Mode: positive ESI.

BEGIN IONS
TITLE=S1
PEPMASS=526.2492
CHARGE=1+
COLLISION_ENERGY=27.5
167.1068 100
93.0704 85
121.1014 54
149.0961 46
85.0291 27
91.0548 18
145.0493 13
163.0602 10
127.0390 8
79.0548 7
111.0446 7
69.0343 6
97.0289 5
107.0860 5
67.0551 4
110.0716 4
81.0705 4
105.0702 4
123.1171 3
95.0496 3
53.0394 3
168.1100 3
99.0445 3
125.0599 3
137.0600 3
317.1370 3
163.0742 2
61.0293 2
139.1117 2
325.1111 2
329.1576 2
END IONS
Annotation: Ion C22H40NO13+, likely [M+NH4]+ of C22H36O13; structure open. Confidence 0.98.
Assigned peaks: 167.1068 = C10H15O2+ | 163.0602 = C6H11O5+ | 149.0961 = C10H13O+ | 145.0493 = C6H9O4+ | 127.0390 = C6H7O3+ | 121.1014 = C9H13+ | 111.0446 = C6H7O2+ | 107.0860 = C8H11+ | 97.0289 = C5H5O2+ | 93.0704 = C7H9+ | 91.0548 = C7H7+ | 85.0291 = C4H5O2+ | 81.0705 = C6H9+ | 79.0548 = C6H7+ | 69.0343 = C4H5O+ | 67.0551 = C5H7+

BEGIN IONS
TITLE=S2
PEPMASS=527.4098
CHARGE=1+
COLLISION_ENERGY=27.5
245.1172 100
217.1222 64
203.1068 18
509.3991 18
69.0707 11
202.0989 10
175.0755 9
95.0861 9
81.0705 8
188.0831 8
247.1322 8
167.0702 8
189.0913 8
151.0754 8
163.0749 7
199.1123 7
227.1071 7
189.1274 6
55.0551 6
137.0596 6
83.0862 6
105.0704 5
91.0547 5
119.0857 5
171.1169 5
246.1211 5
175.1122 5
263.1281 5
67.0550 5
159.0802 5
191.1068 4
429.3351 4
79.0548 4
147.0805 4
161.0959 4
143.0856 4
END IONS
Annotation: The ion is C34H55O4+. Class: Prenol lipids. Confidence 0.97.
Assigned peaks: 509.3991 = C34H53O3+ (loss of H2O) | 263.1281 = C15H19O4+ | 245.1172 = C15H17O3+ | 227.1071 = C15H15O2+ | 217.1222 = C14H17O2+ | 203.1068 = C13H15O2+ | 202.0989 = C13H14O2+• | 199.1123 = C14H15O+ | 191.1068 = C12H15O2+ | 189.1274 = C13H17O+ | 189.0913 = C12H13O2+ | 175.1122 = C12H15O+ | 175.0755 = C11H11O2+ | 171.1169 = C13H15+ | 167.0702 = C9H11O3+ | 163.0749 = C10H11O2+ | 161.0959 = C11H13O+ | 159.0802 = C11H11O+ | 151.0754 = C9H11O2+ | 147.0805 = C10H11O+ | 137.0596 = C8H9O2+ | 119.0857 = C9H11+ | 105.0704 = C8H9+ | 95.0861 = C7H11+ | 91.0547 = C7H7+ | 83.0862 = C6H11+ | 81.0705 = C6H9+ | 79.0548 = C6H7+ | 69.0707 = C5H9+ | 67.0550 = C5H7+ | 55.0551 = C4H7+

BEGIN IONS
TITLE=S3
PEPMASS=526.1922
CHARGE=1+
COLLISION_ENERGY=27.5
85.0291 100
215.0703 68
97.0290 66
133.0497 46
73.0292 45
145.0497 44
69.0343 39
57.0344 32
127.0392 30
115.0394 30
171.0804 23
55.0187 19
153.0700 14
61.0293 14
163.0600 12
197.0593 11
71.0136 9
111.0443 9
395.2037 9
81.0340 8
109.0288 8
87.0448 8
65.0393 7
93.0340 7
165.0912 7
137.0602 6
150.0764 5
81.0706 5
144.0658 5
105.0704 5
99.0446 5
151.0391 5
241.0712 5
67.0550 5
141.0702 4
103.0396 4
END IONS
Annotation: Ion C24H32NO12+, likely [M+NH4]+ of C24H28O12; structure open. Confidence 0.99.
Assigned peaks: 241.0712 = C11H13O6+ | 215.0703 = C13H11O3+ | 197.0593 = C13H9O2+ | 171.0804 = C12H11O+ | 165.0912 = C10H13O2+ | 163.0600 = C6H11O5+ | 153.0700 = C12H9+ | 151.0391 = C8H7O3+ | 150.0764 = C5H12NO4+ | 145.0497 = C6H9O4+ | 141.0702 = C11H9+ | 137.0602 = C8H9O2+ | 133.0497 = C5H9O4+ | 127.0392 = C6H7O3+ | 115.0394 = C5H7O3+ | 111.0443 = C6H7O2+ | 109.0288 = C6H5O2+ | 105.0704 = C8H9+ | 103.0396 = C4H7O3+ | 99.0446 = C5H7O2+ | 97.0290 = C5H5O2+ | 93.0340 = C6H5O+ | 87.0448 = C4H7O2+ | 85.0291 = C4H5O2+ | 81.0706 = C6H9+ | 81.0340 = C5H5O+ | 73.0292 = C3H5O2+ | 71.0136 = C3H3O2+ | 69.0343 = C4H5O+ | 67.0550 = C5H7+ | 65.0393 = C5H5+ | 61.0293 = C2H5O2+ | 57.0344 = C3H5O+ | 55.0187 = C3H3O+

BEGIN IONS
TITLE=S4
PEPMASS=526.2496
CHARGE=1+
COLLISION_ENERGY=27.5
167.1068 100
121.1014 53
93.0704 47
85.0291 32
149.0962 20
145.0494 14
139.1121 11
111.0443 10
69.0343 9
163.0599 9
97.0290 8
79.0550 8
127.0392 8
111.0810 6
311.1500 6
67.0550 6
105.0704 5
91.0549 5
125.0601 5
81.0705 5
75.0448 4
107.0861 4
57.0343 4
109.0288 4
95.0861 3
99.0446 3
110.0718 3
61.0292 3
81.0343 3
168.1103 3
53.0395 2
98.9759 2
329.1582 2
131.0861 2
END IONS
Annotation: Ion C22H40NO13+, likely [M+NH4]+ of C22H36O13; structure open. Confidence 0.99.
Assigned peaks: 167.1068 = C10H15O2+ | 163.0599 = C6H11O5+ | 149.0962 = C10H13O+ | 145.0494 = C6H9O4+ | 139.1121 = C9H15O+ | 127.0392 = C6H7O3+ | 125.0601 = C7H9O2+ | 121.1014 = C9H13+ | 111.0810 = C7H11O+ | 111.0443 = C6H7O2+ | 107.0861 = C8H11+ | 105.0704 = C8H9+ | 97.0290 = C5H5O2+ | 93.0704 = C7H9+ | 91.0549 = C7H7+ | 85.0291 = C4H5O2+ | 81.0705 = C6H9+ | 79.0550 = C6H7+ | 75.0448 = C3H7O2+ | 69.0343 = C4H5O+ | 67.0550 = C5H7+

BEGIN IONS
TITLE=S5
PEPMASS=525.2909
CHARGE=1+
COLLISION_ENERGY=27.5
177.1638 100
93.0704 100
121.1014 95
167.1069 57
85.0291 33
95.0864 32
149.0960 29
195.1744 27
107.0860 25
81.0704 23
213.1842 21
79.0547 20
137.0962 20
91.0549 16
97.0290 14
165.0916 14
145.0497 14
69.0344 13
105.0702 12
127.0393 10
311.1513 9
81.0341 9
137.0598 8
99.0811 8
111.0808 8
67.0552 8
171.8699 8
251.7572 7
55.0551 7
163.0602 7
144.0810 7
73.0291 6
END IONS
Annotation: Ion C24H45O12+, likely [M+H]+ of C24H44O12; structure open. Class: Prenol lipids. Confidence 0.91.
Assigned peaks: 195.1744 = C13H23O+ | 177.1638 = C13H21+ | 167.1069 = C10H15O2+ | 165.0916 = C10H13O2+ | 163.0602 = C6H11O5+ | 149.0960 = C10H13O+ | 145.0497 = C6H9O4+ | 137.0962 = C9H13O+ | 137.0598 = C8H9O2+ | 127.0393 = C6H7O3+ | 121.1014 = C9H13+ | 111.0808 = C7H11O+ | 107.0860 = C8H11+ | 105.0702 = C8H9+ | 99.0811 = C6H11O+ | 97.0290 = C5H5O2+ | 95.0864 = C7H11+ | 93.0704 = C7H9+ | 91.0549 = C7H7+ | 85.0291 = C4H5O2+ | 81.0704 = C6H9+ | 81.0341 = C5H5O+ | 79.0547 = C6H7+ | 73.0291 = C3H5O2+ | 69.0344 = C4H5O+ | 67.0552 = C5H7+ | 55.0551 = C4H7+

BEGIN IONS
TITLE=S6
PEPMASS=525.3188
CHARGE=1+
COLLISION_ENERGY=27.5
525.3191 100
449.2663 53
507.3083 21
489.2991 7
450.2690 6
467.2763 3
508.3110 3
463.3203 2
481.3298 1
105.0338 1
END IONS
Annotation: Ion C30H46NaO6+, likely [M+Na]+ of C30H46O6; structure open. Confidence 0.97.
Assigned peaks: 525.3191 = precursor | 507.3083 = C30H44NaO5+ (loss of H2O) | 467.2763 = C27H40NaO5+ (loss of C3H6O) | 449.2663 = C27H38NaO4+ (loss of C3H8O2)

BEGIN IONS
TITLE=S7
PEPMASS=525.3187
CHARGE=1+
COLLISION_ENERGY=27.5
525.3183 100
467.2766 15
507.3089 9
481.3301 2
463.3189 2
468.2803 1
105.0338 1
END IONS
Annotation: The ion is C30H46NaO6+. Confidence 0.92.
Assigned peaks: 525.3183 = precursor | 507.3089 = C30H44NaO5+ (loss of H2O) | 481.3301 = C29H46NaO4+ (loss of CO2) | 467.2766 = C27H40NaO5+ (loss of C3H6O) | 463.3189 = C29H44NaO3+ (loss of CH2O3) | 105.0338 = C7H5O+
Chance of each structure for C30H46O6 [M+Na]+: CC(C)(O)CCC1OC(C)(C)OC1(C)C1CCC2(C)C3=CC(=O)C4CC(O)C(O)CC4(C)C3CC=C12: 0.16 | something else: 0.84

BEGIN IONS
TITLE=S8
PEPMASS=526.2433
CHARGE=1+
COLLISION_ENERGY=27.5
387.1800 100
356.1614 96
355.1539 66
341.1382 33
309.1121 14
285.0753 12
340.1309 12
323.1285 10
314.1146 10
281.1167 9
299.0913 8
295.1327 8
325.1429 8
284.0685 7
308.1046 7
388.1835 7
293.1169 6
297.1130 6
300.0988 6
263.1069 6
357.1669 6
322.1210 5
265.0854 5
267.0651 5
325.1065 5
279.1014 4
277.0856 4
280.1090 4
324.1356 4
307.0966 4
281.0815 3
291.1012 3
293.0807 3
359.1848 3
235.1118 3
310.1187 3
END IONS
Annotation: Ion formula probably C29H36NO8+. Confidence 0.82.
Assigned peaks: 387.1800 = C22H27O6+ (loss of C7H9NO2) | 356.1614 = C21H24O5+• | 355.1539 = C21H23O5+ (loss of C8H13NO3) | 341.1382 = C20H21O5+ (loss of C9H15NO3) | 340.1309 = C20H20O5+• | 323.1285 = C20H19O4+ | 309.1121 = C19H17O4+ | 299.0913 = C17H15O5+ | 297.1130 = C18H17O4+ | 295.1327 = C19H19O3+ | 293.1169 = C19H17O3+ | 285.0753 = C16H13O5+ | 279.1014 = C18H15O3+ | 277.0856 = C18H13O3+ | 267.0651 = C16H11O4+ | 265.0854 = C17H13O3+ | 263.1069 = C18H15O2+

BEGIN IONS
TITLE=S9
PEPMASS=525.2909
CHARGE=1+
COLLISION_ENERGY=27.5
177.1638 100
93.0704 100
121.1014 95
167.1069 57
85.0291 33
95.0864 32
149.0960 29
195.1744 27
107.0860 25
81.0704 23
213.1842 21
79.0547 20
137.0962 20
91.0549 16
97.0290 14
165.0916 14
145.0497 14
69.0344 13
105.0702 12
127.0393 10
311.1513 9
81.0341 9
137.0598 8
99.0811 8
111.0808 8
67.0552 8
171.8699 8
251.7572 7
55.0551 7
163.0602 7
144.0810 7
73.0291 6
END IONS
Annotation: Ion C24H45O12+, likely [M+H]+ of C24H44O12; structure open. Class: Prenol lipids. Confidence 0.91.
Assigned peaks: 195.1744 = C13H23O+ | 177.1638 = C13H21+ | 167.1069 = C10H15O2+ | 165.0916 = C10H13O2+ | 163.0602 = C6H11O5+ | 149.0960 = C10H13O+ | 145.0497 = C6H9O4+ | 137.0962 = C9H13O+ | 137.0598 = C8H9O2+ | 127.0393 = C6H7O3+ | 121.1014 = C9H13+ | 111.0808 = C7H11O+ | 107.0860 = C8H11+ | 105.0702 = C8H9+ | 99.0811 = C6H11O+ | 97.0290 = C5H5O2+ | 95.0864 = C7H11+ | 93.0704 = C7H9+ | 91.0549 = C7H7+ | 85.0291 = C4H5O2+ | 81.0704 = C6H9+ | 81.0341 = C5H5O+ | 79.0547 = C6H7+ | 73.0291 = C3H5O2+ | 69.0344 = C4H5O+ | 67.0552 = C5H7+ | 55.0551 = C4H7+

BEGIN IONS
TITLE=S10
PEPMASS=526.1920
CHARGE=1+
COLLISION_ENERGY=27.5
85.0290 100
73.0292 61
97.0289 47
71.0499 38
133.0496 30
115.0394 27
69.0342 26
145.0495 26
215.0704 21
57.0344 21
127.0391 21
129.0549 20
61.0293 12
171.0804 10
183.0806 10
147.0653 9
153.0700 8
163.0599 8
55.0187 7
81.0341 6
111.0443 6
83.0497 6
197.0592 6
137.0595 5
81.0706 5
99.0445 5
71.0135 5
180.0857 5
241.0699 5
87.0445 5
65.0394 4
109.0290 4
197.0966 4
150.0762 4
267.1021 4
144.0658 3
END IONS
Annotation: Ion C24H32NO12+, likely [M+NH4]+ of C24H28O12; structure open. Confidence 0.99.
Assigned peaks: 215.0704 = C13H11O3+ | 197.0592 = C13H9O2+ | 183.0806 = C13H11O+ | 171.0804 = C12H11O+ | 163.0599 = C6H11O5+ | 153.0700 = C12H9+ | 147.0653 = C6H11O4+ | 145.0495 = C6H9O4+ | 137.0595 = C8H9O2+ | 133.0496 = C5H9O4+ | 129.0549 = C6H9O3+ | 127.0391 = C6H7O3+ | 115.0394 = C5H7O3+ | 111.0443 = C6H7O2+ | 99.0445 = C5H7O2+ | 97.0289 = C5H5O2+ | 87.0445 = C4H7O2+ | 85.0290 = C4H5O2+ | 83.0497 = C5H7O+ | 81.0706 = C6H9+ | 81.0341 = C5H5O+ | 73.0292 = C3H5O2+ | 71.0499 = C4H7O+ | 71.0135 = C3H3O2+ | 69.0342 = C4H5O+ | 65.0394 = C5H5+ | 61.0293 = C2H5O2+ | 57.0344 = C3H5O+ | 55.0187 = C3H3O+

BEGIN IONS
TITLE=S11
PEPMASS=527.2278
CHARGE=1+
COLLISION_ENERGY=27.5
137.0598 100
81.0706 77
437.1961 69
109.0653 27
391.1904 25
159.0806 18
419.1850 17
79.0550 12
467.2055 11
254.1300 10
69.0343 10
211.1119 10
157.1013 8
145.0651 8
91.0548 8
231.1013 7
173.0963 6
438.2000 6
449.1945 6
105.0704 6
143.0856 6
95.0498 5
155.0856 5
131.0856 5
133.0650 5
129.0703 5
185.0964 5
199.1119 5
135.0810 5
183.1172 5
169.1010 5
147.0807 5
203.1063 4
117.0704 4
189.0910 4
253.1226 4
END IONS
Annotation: The ion is C29H35O9+. Confidence 0.98.
Assigned peaks: 437.1961 = C26H29O6+ (loss of C3H6O3) | 419.1850 = C26H27O5+ (loss of C3H8O4) | 391.1904 = C25H27O4+ (loss of C4H8O5) | 254.1300 = C17H18O2+• | 253.1226 = C17H17O2+ | 231.1013 = C14H15O3+ | 211.1119 = C15H15O+ | 203.1063 = C13H15O2+ | 199.1119 = C14H15O+ | 189.0910 = C12H13O2+ | 185.0964 = C13H13O+ | 183.1172 = C14H15+ | 173.0963 = C12H13O+ | 169.1010 = C13H13+ | 159.0806 = C11H11O+ | 157.1013 = C12H13+ | 155.0856 = C12H11+ | 147.0807 = C10H11O+ | 145.0651 = C10H9O+ | 143.0856 = C11H11+ | 137.0598 = C8H9O2+ | 135.0810 = C9H11O+ | 133.0650 = C9H9O+ | 131.0856 = C10H11+ | 129.0703 = C10H9+ | 117.0704 = C9H9+ | 109.0653 = C7H9O+ | 105.0704 = C8H9+ | 95.0498 = C6H7O+ | 91.0548 = C7H7+ | 81.0706 = C6H9+ | 79.0550 = C6H7+ | 69.0343 = C4H5O+

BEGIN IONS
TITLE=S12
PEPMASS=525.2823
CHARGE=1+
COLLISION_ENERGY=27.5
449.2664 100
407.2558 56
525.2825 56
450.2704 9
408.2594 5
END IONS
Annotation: The ion is C29H42NaO7+. Confidence 0.95.
Assigned peaks: 525.2825 = precursor | 449.2664 = C27H38NaO4+ (loss of C2H4O3) | 407.2558 = C25H36NaO3+ (loss of C4H6O4)

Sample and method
Study organism: Schisandra chinensis
MS platform: Q Exactive
Data set: Reference metabolome of Schisandra chinensis, several tissues, redundant spectra removed
